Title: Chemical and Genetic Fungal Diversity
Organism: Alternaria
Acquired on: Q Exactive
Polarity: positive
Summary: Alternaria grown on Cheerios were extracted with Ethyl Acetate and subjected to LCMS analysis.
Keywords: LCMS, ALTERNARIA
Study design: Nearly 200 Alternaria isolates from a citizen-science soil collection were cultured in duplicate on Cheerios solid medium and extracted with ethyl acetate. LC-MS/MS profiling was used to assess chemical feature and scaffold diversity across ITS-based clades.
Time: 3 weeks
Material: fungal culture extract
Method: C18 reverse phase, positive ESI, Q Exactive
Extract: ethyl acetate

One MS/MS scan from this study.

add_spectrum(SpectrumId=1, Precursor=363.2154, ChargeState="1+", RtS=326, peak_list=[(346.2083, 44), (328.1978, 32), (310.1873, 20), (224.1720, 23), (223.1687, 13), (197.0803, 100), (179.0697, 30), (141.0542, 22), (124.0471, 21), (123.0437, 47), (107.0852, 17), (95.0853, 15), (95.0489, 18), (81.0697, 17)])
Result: Ion C21H31O5+, likely [M+H]+ of C21H30O5; structure open. Estimated probability 0.95.
Peak formulas, by exact mass: 223.1687 C14H23O2+; 197.0803 C10H13O4+; 179.0697 C10H11O3+; 141.0542 C7H9O3+; 123.0437 C7H7O2+; 107.0852 C8H11+; 95.0853 C7H11+; 95.0489 C6H7O+; 81.0697 C6H9+
